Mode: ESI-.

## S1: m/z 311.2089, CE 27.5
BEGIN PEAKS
311.2089|1000 (precursor)
269.1870|728 (C14H25N2O3- (CH2N2 lost))
157.0869|215 (C8H13O3-)
129.1145|197 (C5H13N4-)
119.0866|28
113.1083|94 (C6H13N2-)
112.0879|160 (C5H10N3-)
107.0863|24
81.0708|213 (C6H9-)
58.0408|31
END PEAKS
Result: C15H27N4O3-; most likely C15H28N4O3 as [M-H]-. No structure assigned.

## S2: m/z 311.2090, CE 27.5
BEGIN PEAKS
311.2089|683 (precursor)
269.1871|1000 (C14H25N2O3- (CH2N2 lost))
129.1148|144 (C5H13N4-)
112.0878|103 (C5H10N3-)
81.0707|66 (C6H9-)
END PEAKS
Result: C15H27N4O3-; most likely C15H28N4O3 as [M-H]-. No structure assigned.

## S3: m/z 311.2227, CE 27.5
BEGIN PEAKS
311.2225|1000 (precursor)
293.2123|100 (C18H29O3- (H2O lost))
267.1753|89
195.1389|92 (C12H19O2-)
193.1595|19 (C13H21O-)
157.0868|81 (C8H13O3-)
127.0758|18 (C7H11O2-)
90.9788|17
63.9184|14
59.0138|37 (C2H3O2-)
END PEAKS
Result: Ion formula C18H31O4-; adduct and structure open. Class: Fatty Acyls.

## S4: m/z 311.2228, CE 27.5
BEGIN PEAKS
311.2227|1000 (precursor)
293.2123|319 (C18H29O3- (H2O lost))
249.2224|839 (C17H29O- (CH2O3 lost))
183.0117|126
END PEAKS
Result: Ion formula C18H31O4-; adduct and structure open. Class: Fatty Acyls.

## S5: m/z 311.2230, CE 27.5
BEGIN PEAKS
311.2230|1000 (precursor)
293.2125|269 (C18H29O3- (H2O lost))
211.1339|146 (C12H19O3-)
199.1341|17 (C11H19O3-)
197.1177|45
183.1384|60 (C11H19O2-)
183.1030|23
181.1231|60 (C11H17O2-)
113.0972|19 (C7H13O-)
99.0813|31
END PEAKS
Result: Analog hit: FA 18:2;O | [M-H]- | delta +15.9949 | +O. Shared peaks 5, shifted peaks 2. Formula C18H32O4, [M-H]-. The formula is firmer than the structure.

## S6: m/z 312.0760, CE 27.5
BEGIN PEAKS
312.0763|980 (precursor)
232.1189|274 (C10H18NO5- (SO3 lost))
160.0977|217 (C7H14NO3-)
96.9694|87
96.9599|467 (HO4S-)
88.0403|1000 (C3H6NO2-)
85.0658|40 (C5H9O-)
78.9589|87
71.0137|51 (C3H3O2-)
END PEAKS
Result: C10H18NO8S-; most likely C10H19NO8S as [M-H]-. No structure assigned.

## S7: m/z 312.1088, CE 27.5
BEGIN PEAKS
312.1087|996 (precursor)
206.1176|43
196.0978|89 (C10H14NO3-)
162.1289|99 (C11H16N-)
153.0922|48 (C9H13O2-)
152.1084|212 (C9H14NO-)
132.0301|1000 (C4H6NO4-)
115.0035|320 (C4H3O4-)
88.0403|953 (C3H6NO2-)
71.0137|129 (C3H3O2-)
END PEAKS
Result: C14H18NO7-; most likely C14H19NO7 as [M-H]-. No structure assigned. Class: Carboxylic acids and derivatives.

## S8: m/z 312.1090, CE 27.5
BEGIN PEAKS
312.1089|876 (precursor)
250.1084|70 (C13H16NO4- (CH2O3 lost))
224.1291|105 (C12H18NO3- (C2O4 lost))
206.1187|98 (C12H16NO2-)
153.0919|86 (C9H13O2-)
152.1081|176 (C9H14NO-)
132.0302|844 (C4H6NO4-)
115.0035|358 (C4H3O4-)
88.0403|1000 (C3H6NO2-)
71.0137|162 (C3H3O2-)
END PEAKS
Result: C14H18NO7-; most likely C14H19NO7 as [M-H]-. No structure assigned. Class: Carboxylic acids and derivatives.

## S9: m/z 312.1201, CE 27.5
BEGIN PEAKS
268.0660|51
132.0301|255 (C4H6NO4-)
96.9694|36
88.0401|52 (C3H6NO2-)
61.9883|1000
END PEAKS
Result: Level 4: C13H18N3O6-.

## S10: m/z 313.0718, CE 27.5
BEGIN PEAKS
269.0819|1000 (C16H13O4- (CO2 lost))
227.0714|105 (C14H11O3- (C3H2O3 lost))
225.0920|182 (C15H13O2- (C2O4 lost))
183.0811|219 (C13H11O-)
175.0401|59 (C10H7O3-)
149.0243|637 (C8H5O3-)
119.0500|494 (C8H7O-)
105.0343|102 (C7H5O-)
END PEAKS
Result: Ion formula C17H13O6-; adduct and structure open.

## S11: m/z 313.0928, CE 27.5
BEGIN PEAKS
313.0933|203 (precursor)
269.1035|220 (C13H17O6- (CO2 lost))
213.0770|1000 (C10H13O5-)
181.1232|167 (C11H17O2-)
179.1078|352 (C11H15O2-)
163.1132|206 (C11H15O-)
151.0764|246 (C9H11O2-)
125.0970|190 (C8H13O-)
123.0816|218 (C8H11O-)
57.0343|233 (C3H5O-)
END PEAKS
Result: C14H17O8-; most likely C14H18O8 as [M-H]-. No structure assigned.

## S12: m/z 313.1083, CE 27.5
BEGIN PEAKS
313.1082|1000 (precursor)
281.0818|278 (C17H13O4- (CH4O lost))
254.0949|331 (C16H14O3-•)
253.0871|573 (C16H13O3- (C2H4O2 lost))
239.0711|491 (C15H11O3- (C3H6O2 lost))
226.0633|80 (C14H10O3-•)
211.0765|80 (C14H11O2-)
123.0450|55 (C7H7O2-)
121.0294|424 (C7H5O2-)
59.0137|54 (C2H3O2-)
END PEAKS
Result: Ion formula C18H17O5-; adduct and structure open.

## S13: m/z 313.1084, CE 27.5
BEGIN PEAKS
313.1079|438 (precursor)
269.1181|598 (C17H17O3- (CO2 lost))
251.1077|521 (C17H15O2- (CH2O3 lost))
239.1079|918 (C16H15O2- (C2H2O3 lost))
236.0844|71
145.0658|100 (C10H9O-)
133.0659|1000 (C9H9O-)
132.0577|143 (C9H8O-•)
119.0501|500 (C8H7O-)
93.0344|112 (C6H5O-)
END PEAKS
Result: Ion formula C18H17O5-; adduct and structure open.

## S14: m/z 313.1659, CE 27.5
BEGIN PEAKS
313.1656|584 (precursor)
295.1553|91 (C16H23O5- (H2O lost))
225.0586|33
87.0086|1000 (C3H3O3-)
59.0137|353 (C2H3O2-)
END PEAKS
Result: C16H25O6-; most likely C16H26O6 as [M-H]-. No structure assigned.
Ranked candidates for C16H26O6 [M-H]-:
CC1=CCC(C(C)(C)OC2OC(CO)C(O)C(=O)C2O)CC1: 13%
CC1(C)C2CCC1(C)C1(C2)OC2C(O)C(O)C(O)C(O)C2O1: 4%
other: 83%

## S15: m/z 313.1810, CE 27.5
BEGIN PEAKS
313.1814|1000 (precursor)
298.1575|250 (C19H22O3-•)
297.1500|14 (C19H21O3- (CH4 lost))
283.1349|34 (C18H19O3- (C2H6 lost))
185.0082|13
157.0874|9
END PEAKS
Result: Ion formula C20H25O3-; adduct and structure open.

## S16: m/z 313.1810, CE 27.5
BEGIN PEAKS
313.1809|670 (precursor)
295.1702|358 (C20H23O2- (H2O lost))
283.1704|1000 (C19H23O2- (CH2O lost))
END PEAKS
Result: Ion formula C20H25O3-; adduct and structure open.

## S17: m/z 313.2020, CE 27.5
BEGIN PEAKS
313.2032|1000 (precursor)
298.1209|120
277.1807|149 (C17H25O3- (2 H2O lost))
195.1025|498 (C11H15O3-)
183.1026|285 (C10H15O3-)
171.1027|324 (C9H15O3-)
149.0967|69 (C10H13O-)
143.0715|68 (C7H11O3-)
129.0920|250 (C7H13O2-)
83.0502|111 (C5H7O-)
END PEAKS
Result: C17H29O5-; most likely C17H30O5 as [M-H]-. No structure assigned.

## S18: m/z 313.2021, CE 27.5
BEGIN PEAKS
313.2042|365 (precursor)
295.1914|224 (C17H27O4- (H2O lost))
283.1693|90
265.1599|236
199.1130|155 (C14H15O-)
183.1028|94 (C10H15O3-)
157.0868|530 (C8H13O3-)
155.1077|1000 (C9H15O2-)
112.0528|93
97.0656|89 (C6H9O-)
END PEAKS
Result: Ion formula C17H29O5-; adduct and structure open.

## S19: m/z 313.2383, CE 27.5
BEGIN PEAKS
313.2383|1000 (precursor)
295.2283|95 (C18H31O3- (H2O lost))
283.1699|57
283.1338|24
277.2165|28
195.1390|53 (C12H19O2-)
183.1389|489 (C11H19O2-)
129.0920|251 (C7H13O2-)
127.0760|29 (C7H11O2-)
99.0815|158 (C6H11O-)
END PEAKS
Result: C18H34O4, seen as [M-H]-: FA 18:1;O2. Compound class: fatty acid.

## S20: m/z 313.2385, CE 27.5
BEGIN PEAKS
313.2384|1000 (precursor)
295.2276|34 (C18H31O3- (H2O lost))
277.2163|87
201.1132|777 (C10H17O4-)
199.0982|36 (C10H15O4-)
171.1022|139 (C9H15O3-)
165.0925|39 (C10H13O2-)
155.1077|29 (C9H15O2-)
127.1127|90 (C8H15O-)
125.0971|38 (C8H13O-)
END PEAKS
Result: C18H34O4, seen as [M-H]-: FA 18:1;O2. Compound class: fatty acid.

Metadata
Study organism: Selaginella moellendorffii
MS platform: Q Exactive
Data set: Reference metabolome of Selaginella moellendorffii, several tissues, redundant spectra removed
